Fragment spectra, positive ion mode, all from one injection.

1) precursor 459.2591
362.2003|75
361.1944|119
360.1928|650 = C19H26N3O4+ loss of C5H9NO
348.0967|68
264.1468|159
263.1390|999 = C14H19N2O3+
242.1492|48 = C11H20N3O3+
235.0937|62 = C13H15O4+
229.1610|61 = C16H21O+
227.1055|62 = C15H15O2+
198.1335|70
197.1266|256
170.1385|81
169.1353|405 = C9H17N2O+
167.1060|53 = C10H15O2+
166.0808|68 = C4H12N3O4+
127.0884|47 = C6H11N2O+
70.0668|71 = C4H8N+
Interpretation: Likely formula C24H34N4O5 ([M+H]+, ion C24H35N4O5+). Likely class: Polypeptides. Confidence 0.94. tR 2.5 min.
Structure candidates for C24H34N4O5 [M+H]+, most likely first: CC(C)C(N)C(=O)N1CCCC1C(=O)N1CCCC1C(=O)NC(Cc1ccccc1)C(=O)O (in silico), p=23% | none of these, p=77%

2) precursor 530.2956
530.2899|89
393.2111|77 = C19H29N4O5+
383.2255|272
368.1671|62 = C25H22NO2+
365.0915|61
337.2261|57
313.1648|69
286.1780|189
274.1457|143 = C16H20NO3+
246.1231|66 = C13H16N3O2+
230.1552|194 = C15H20NO+
229.1558|999 = C11H21N2O3+
218.1378|64
217.1314|126
183.1520|98
156.0867|62 = C5H10N5O+
155.0796|266
127.0834|103
Interpretation: Likely formula C27H39N5O6 ([M+H]+, ion C27H40N5O6+). Likely class: Polypeptides. Confidence 0.91. tR 2.7 min.
Structure candidates for C27H39N5O6 [M+H]+, most likely first: CCC(C)C(NC(=O)C1CCCN1C(=O)CNC(=O)C1CCCN1C(=O)C(N)Cc1ccccc1)C(=O)O, p=38% | CC(C)CC(NC(=O)C1CCCN1C(=O)CNC(=O)C1CCCN1C(=O)C(N)Cc1ccccc1)C(=O)O (in silico), p=12% | none of these, p=50%

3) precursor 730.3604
730.3594|268 = C35H52N7O8S+ precursor
489.2870|112
488.2862|143
487.2087|49
459.2058|73
391.2310|39
340.1312|171
245.1630|193
244.1657|999 = C11H22N3O3+
243.0795|55
227.1523|46
226.1518|138 = C6H20N5O4+
217.1323|360 = C13H17N2O+
215.0831|32
211.1373|30
147.1152|138 = C11H15+
129.1033|65 = C6H13N2O+
70.0677|39
Interpretation: Likely formula C35H51N7O8S ([M+H]+, ion C35H52N7O8S+). Likely class: Polypeptides. Confidence 0.96. tR 2.7 min.
Structure candidates for C35H51N7O8S [M+H]+, most likely first: CSCCC(NC(=O)C1CCC(=O)N1)C(=O)N1CCCC1C(=O)NC(Cc1ccccc1)C(=O)N1CCCC1C(=O)NC(CCCCN)C(=O)O (in silico), p=22% | none of these, p=78%

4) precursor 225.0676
208.0617|40
207.0534|355 = C13H7N2O+ loss of H2O
198.0711|44
197.0745|117
181.0760|81 = C12H9N2+ loss of CO2
180.0599|135
179.0605|999 = C12H7N2+ loss of CH2O2
178.0311|50
171.0547|83 = C10H7N2O+ loss of C3H2O
153.0484|99
152.0407|48
146.0646|44
97.0616|61
Interpretation: Best structure, with high confidence: phenazine-1-carboxylic acid, O=C(O)c1cccc2nc3ccccc3nc12 (C13H8N2O2, [M+H]+). Likely class: Diazanaphthalenes. Confidence 0.93. tR 2.8 min.
Structure candidates for C13H8N2O2 [M+H]+, most likely first: phenazine-1-carboxylic acid, O=C(O)c1cccc2nc3ccccc3nc12, p=93% | none of these, p=7%

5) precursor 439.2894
439.2950|72 = C22H39N4O5+ precursor
326.2098|468
324.2250|52 = C17H30N3O3+
295.1253|52 = C14H19N2O5+
230.1472|53 = C10H20N3O3+
229.1547|999 = C11H21N2O3+
217.1375|79
213.1284|85 = C15H17O+
212.1296|53 = C11H18NO3+
211.1431|399 = C11H19N2O2+
202.1192|60 = C8H16N3O3+
184.1508|77
183.1484|393 = C10H19N2O+
182.1324|52
127.0598|63 = C4H7N4O+
98.0615|267 = C5H8NO+
86.0995|87
70.0657|74 = C4H8N+
Interpretation: Likely formula C22H38N4O5 ([M+H]+, ion C22H39N4O5+). Likely class: Polypeptides. Confidence 0.92. tR 2.9 min.
Structure candidates for C22H38N4O5 [M+H]+, most likely first: CC(C)CC(N)C(=O)N1CCCC1C(=O)N1CCCC1C(=O)NC(CC(C)C)C(=O)O, p=13% | CCC(C)C(N)C(=O)N1CCCC1C(=O)N1CCCC1C(=O)NC(CC(C)C)C(=O)O (in silico), p=6% | CCC(C)C(N)C(=O)N1CCCC1C(=O)N1CCCC1C(=O)NC(C(=O)O)C(C)CC (in silico), p=5% | CCC(C)C(NC(=O)C1CCCN1C(=O)C1CCCN1C(=O)C(N)CC(C)C)C(=O)O (in silico), p=4% | none of these, p=72%

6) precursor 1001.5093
1001.5029|269 = C50H69N10O12+ precursor
595.3209|188
594.3250|764
512.2974|94
506.2346|98
484.2760|133
462.2758|112
390.1873|88
365.2188|418
338.2239|190
337.2279|999
269.1619|84
261.1230|143
252.1357|265
233.1315|143 = C18H17+
230.1121|288
183.1455|202
155.0803|120
Interpretation: Likely formula C50H68N10O12 ([M+H]+, ion C50H69N10O12+). Confidence 0.94. tR 2.9 min.
Structure candidates for C50H68N10O12 [M+H]+, most likely first: CCC(C)C(NC(=O)C1CCCN1C(=O)CNC(=O)C1CCCN1C(=O)C(Cc1ccccc1)NC(=O)C1CCCN1C(=O)C(N)Cc1ccc(O)cc1)C(=O)N1CCCC1C(=O)NC(CC(N)=O)C(=O)O, p=48% | none of these, p=52%

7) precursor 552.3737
439.2951|54
421.2876|49 = C27H37N2O2+
364.1789|65 = C19H26NO6+
342.2417|112
324.2299|128 = C17H30N3O3+
306.2139|80
296.2314|88
231.1459|46 = C9H19N4O3+
230.1575|119
229.1539|999 = C11H21N2O3+
212.1466|63
211.1450|823 = C11H19N2O2+
194.1346|43
184.1555|80 = C8H18N5+
183.1463|213
136.0805|42
102.0536|43
98.0563|46
Interpretation: Likely formula C28H49N5O6 ([M+H]+, ion C28H50N5O6+). Confidence 0.94. tR 3.1 min.
Structure candidates for C28H49N5O6 [M+H]+, most likely first: CC(C)CC(N)C(=O)N1CCCC1C(=O)NC(CC(C)C)C(=O)N1CCCC1C(=O)NC(CC(C)C)C(=O)O, p=17% | CCC(C)C(N)C(=O)N1CCCC1C(=O)NC(C(=O)N1CCCC1C(=O)NC(C(=O)O)C(C)CC)C(C)CC (in silico), p=16% | none of these, p=67%

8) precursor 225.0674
225.0675|129 = C13H9N2O2+ precursor
208.0595|60
207.0559|410 = C13H7N2O+ loss of H2O
197.0716|92 = C12H9N2O+ loss of CO
180.0631|206
179.0615|999 = C12H7N2+ loss of CH2O2
171.0578|33
170.0609|51 = C11H8NO+ loss of C2HNO
153.0468|53
152.0511|80 = C11H6N+ loss of C2H3NO2
Interpretation: Best structure, with high confidence: phenazine-1-carboxylic acid, O=C(O)c1cccc2nc3ccccc3nc12 (C13H8N2O2, [M+H]+). Likely class: Diazanaphthalenes. Confidence 0.96. tR 3.4 min.
Structure candidates for C13H8N2O2 [M+H]+, most likely first: phenazine-1-carboxylic acid, O=C(O)c1cccc2nc3ccccc3nc12, p=96% | none of these, p=4%

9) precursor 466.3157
413.2814|163
412.2858|785 = C26H38NO3+ loss of 3 H2O
338.2621|156
337.2524|999 = C24H33O+
319.2408|478 = C24H31+
229.1589|145 = C16H21O+
227.1400|304
225.1649|117 = C17H21+
214.1704|97
213.1656|324 = C16H21+
209.1335|145 = C16H17+
199.1505|171
187.1528|99
185.1264|176
173.1239|105
161.1325|184 = C12H17+
158.0797|195 = C7H12NO3+
123.0865|107
Interpretation: Ion formula C26H44NO6+; adduct and structure open. Likely class: Steroids and steroid derivatives. Confidence 0.99. tR 3.6 min.

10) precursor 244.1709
244.1701|999 = C16H22NO+ precursor
242.1545|78
186.0654|41
185.0841|79
184.0757|117
173.0818|33
172.0745|264 = C11H10NO+ (piece *CCc1cc(=O)c2ccccc2[nH]1)
168.0798|18
160.0730|82
159.0692|622
158.0618|30 = C10H8NO+ (piece *Cc1cc(=O)c2ccccc2[nH]1)
146.0577|13
130.0686|23
120.0460|14
Interpretation: Best structure, with high confidence: HHQ, CCCCCCCc1cc(=O)c2ccccc2[nH]1 (C16H21NO, [M+H]+). Likely class: Quinolines and derivatives. Confidence 0.96. tR 4.0 min.
Structure candidates for C16H21NO [M+H]+, most likely first: HHQ, CCCCCCCc1cc(=O)c2ccccc2[nH]1, p=96% | none of these, p=4%

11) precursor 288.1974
288.1972|999 = C18H26NO2+ precursor
286.1811|251
212.1099|27
198.0909|102
188.0721|44 = C11H10NO2+
186.0895|131 = C12H12NO+
184.0753|85
183.0705|25
176.0677|36
175.0640|144
173.0808|35
172.0759|128 = C11H10NO+
162.0558|149 = C9H8NO2+
160.0713|51
159.0686|502
158.0599|71 = C10H8NO+
147.0665|28
146.0598|27 = C9H8NO+
Interpretation: Ion formula C18H26NO2+; adduct and structure open. Likely class: Quinolines and derivatives. Confidence 1.00. tR 4.5 min.

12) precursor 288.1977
288.1965|999 = C18H26NO2+ precursor
286.1837|122
202.0867|21 = C12H12NO2+ loss of C6H14
189.0755|32
188.0709|134 = C11H10NO2+
187.0590|16
186.0555|98
176.0666|41
175.0634|433
174.0547|16
172.0748|13
162.0549|13
159.0682|21
147.0679|76
146.0599|33 = C9H8NO+
Interpretation: Ion formula C18H26NO2+; adduct and structure open. Likely class: Quinolines and derivatives. Confidence 1.00. tR 4.8 min.

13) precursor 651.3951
293.1246|60 = C12H21O8+
275.1100|80 = C12H19O7+
257.1022|33
239.0935|104 = C12H15O5+
201.0786|32
189.1507|72 = C10H21O3+
172.1422|102
171.1394|918 = C10H19O2+
171.0678|25
154.1311|116
153.1275|999 = C10H17O+
135.1174|209 = C10H15+
129.0591|32
111.0567|29
109.0980|25
97.0667|44
95.0838|29
85.0306|29
Interpretation: Ion formula C32H59O13+; adduct and structure open. Likely class: Fatty Acyls. Confidence 1.00. tR 4.9 min.

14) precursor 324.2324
324.2334|999 = C22H30NO+ precursor
238.1196|62
200.1012|58
199.1025|110
198.0929|276 = C13H12NO+
190.0306|142
186.0930|50 = C12H12NO+
185.0796|39
184.0779|142
183.0627|61
182.0981|43 = C13H12N+
173.0795|104
172.0754|418 = C11H10NO+
160.0722|66
159.0679|315
147.0456|37
146.0293|62
145.0572|34
Interpretation: Ion formula C22H30NO+; adduct and structure open. Likely class: Quinolines and derivatives. Confidence 1.00. tR 5.2 min.

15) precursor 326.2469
326.2482|999 = C22H32NO+ precursor
324.2319|418
213.1128|50
212.0988|27
200.1039|40
199.0961|39
198.0916|134 = C13H12NO+
190.0303|54
186.0881|75
185.0841|110
184.0754|92 = C12H10NO+
183.0694|47
173.0823|107
172.0747|428 = C11H10NO+
160.0749|78 = C10H10NO+
159.0683|242
158.0605|32 = C10H8NO+
146.0242|34
Interpretation: Likely formula C22H31NO ([M+H]+, ion C22H32NO+). Likely class: Quinolines and derivatives. Confidence 0.92. tR 5.2 min.
Structure candidates for C22H31NO [M+H]+, most likely first: 2-[(E)-tridec-4-enyl]-1H-quinolin-4-one, CCCCCCCCC=CCCCc1cc(=O)c2ccccc2[nH]1, p=30% | none of these, p=70%

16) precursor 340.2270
340.2275|999 = C22H30NO2+ precursor
338.2150|167
244.1281|183
238.1236|259 = C16H16NO+
214.1246|309 = C14H16NO+
212.1084|193 = C14H14NO+
202.0863|167 = C12H12NO2+
200.1038|162
198.0903|512 = C13H12NO+
186.0851|167
185.0842|340
184.0819|421
183.0629|188
172.0773|431 = C11H10NO+
162.0546|213 = C9H8NO2+
159.0696|690
153.1353|177
132.0439|177 = C8H6NO+
Interpretation: Ion formula C22H30NO2+; adduct and structure open. Confidence 0.96. tR 5.3 min.

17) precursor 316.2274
316.2274|999 = C20H30NO2+ precursor
314.2109|191
298.2176|35 = C20H28NO+ loss of H2O
214.1203|22 = C14H16NO+
189.0790|42
188.0690|62 = C11H10NO2+
186.0899|97 = C12H12NO+
176.0682|34
175.0656|136
174.0556|22 = C10H8NO2+
173.0797|34
172.0761|109 = C11H10NO+
162.0559|117 = C9H8NO2+
160.0696|40
159.0673|378
158.0653|20
146.0588|34 = C9H8NO+
144.0454|32 = C9H6NO+
Interpretation: Likely formula C20H29NO2 ([M+H]+, ion C20H30NO2+). Likely class: Quinolines and derivatives. Confidence 0.96. tR 5.4 min.
Structure candidates for C20H29NO2 [M+H]+, most likely first: 1-hydroxy-2-undecylquinolin-4-one, CCCCCCCCCCCc1cc(=O)c2ccccc2n1O, p=50% | 3-hydroxy-2-undecyl-1H-quinolin-4-one, CCCCCCCCCCCc1[nH]c2ccccc2c(=O)c1O, p=7% | 2-decyl-1-hydroxy-3-methylquinolin-4-one, CCCCCCCCCCc1c(C)c(=O)c2ccccc2n1O, p=4% | none of these, p=39%

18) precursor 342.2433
342.2439|999 = C22H32NO2+ precursor
340.2260|271
324.2332|120 = C22H30NO+ loss of H2O
244.1338|113 = C15H18NO2+ loss of C7H14
200.1003|49
198.0876|90
196.0757|69
188.0721|51 = C11H10NO2+
186.0907|99 = C12H12NO+
184.0733|68
183.0647|55
175.0642|95
172.0764|159 = C11H10NO+
162.0595|72
160.0696|61
159.0670|335
158.0587|71 = C10H8NO+
130.0694|58
Interpretation: Likely formula C22H31NO2 ([M+H]+, ion C22H32NO2+). Likely class: Quinolines and derivatives. Confidence 0.92. tR 5.4 min.
Structure candidates for C22H31NO2 [M+H]+, most likely first: CCCCCCCCC=CCCCc1cc(O)c2ccccc2[n+]1[O-] (in silico), p=10% | none of these, p=90%

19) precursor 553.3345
553.3353|999 = C28H50NaO9+ precursor
484.4179|25
409.2911|190
408.2821|163
407.2779|529
358.1934|253
357.1891|595
288.1912|27
286.1738|44
281.0617|24
268.1550|25
212.1299|46
211.1303|558
187.0603|81 = C8H11O5+
172.0731|27
171.1462|24
169.0470|75 = C6H10NaO4+
163.1452|27
Interpretation: Likely formula C28H50O9 ([M+Na]+, ion C28H50NaO9+). Likely class: Fatty Acyls. Confidence 0.96. tR 5.6 min.
Structure candidates for C28H50O9 [M+Na]+, most likely first: CCCCCCC=CCC(CC(=O)OC(CCCCCCC)CC(=O)O)OC1OC(C)C(O)C(O)C1O, p=12% | CCCCCCCC=CC(CC(=O)O)OC(=O)CC(CCCCCCC)OC1OC(C)C(O)C(O)C1O (in silico), p=11% | none of these, p=77%

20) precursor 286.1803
286.1793|999 = C18H24NO2+ precursor
272.9881|50
202.0866|66 = C12H12NO2+ loss of C6H12
201.0836|107
200.0735|51
189.0791|80
188.0713|330 = C11H10NO2+ loss of C7H14
187.0631|50
186.0560|811 = C11H8NO2+
176.0730|126
175.0623|516
174.0546|52 = C10H8NO2+
172.0711|68
162.0570|79
159.0673|83
147.0655|86
146.0559|159
130.0620|83
Interpretation: Likely formula C18H23NO2 ([M+H]+, ion C18H24NO2+). Likely class: Quinolines and derivatives. Confidence 0.92. tR 5.6 min.
Structure candidates for C18H23NO2 [M+H]+, most likely first: 1-hydroxy-2-(non-1-en-1-yl)quinolin-4-one, CCCCCCCC=Cc1cc(=O)c2ccccc2n1O, p=30% | CCCCCCCC=Cc1[nH]c2ccccc2c(=O)c1O (in silico), p=12% | none of these, p=58%

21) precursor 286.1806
286.1799|983 = C18H24NO2+ precursor
244.1726|55
243.1224|53
202.0841|80 = C12H12NO2+ loss of C6H12
201.0784|94
200.0739|74
198.0886|104
188.0759|211
187.0566|175
186.0555|999 = C11H8NO2+
184.0766|49 = C12H10NO+
176.0675|140
175.0615|728
173.0779|50
159.0738|70
158.0596|63 = C10H8NO+
146.0609|178 = C9H8NO+
104.0528|48
Interpretation: Likely formula C18H23NO2 ([M+H]+, ion C18H24NO2+). Likely class: Quinolines and derivatives. Confidence 0.92. tR 6.0 min.
Structure candidates for C18H23NO2 [M+H]+, most likely first: 1-hydroxy-2-(non-1-en-1-yl)quinolin-4-one, CCCCCCCC=Cc1cc(=O)c2ccccc2n1O, p=30% | CCCCCCCC=Cc1[nH]c2ccccc2c(=O)c1O (in silico), p=12% | none of these, p=58%

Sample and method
Organism or sample type: Pseudomonas aeruginosa
Acquired on: microTOF LC
Preparation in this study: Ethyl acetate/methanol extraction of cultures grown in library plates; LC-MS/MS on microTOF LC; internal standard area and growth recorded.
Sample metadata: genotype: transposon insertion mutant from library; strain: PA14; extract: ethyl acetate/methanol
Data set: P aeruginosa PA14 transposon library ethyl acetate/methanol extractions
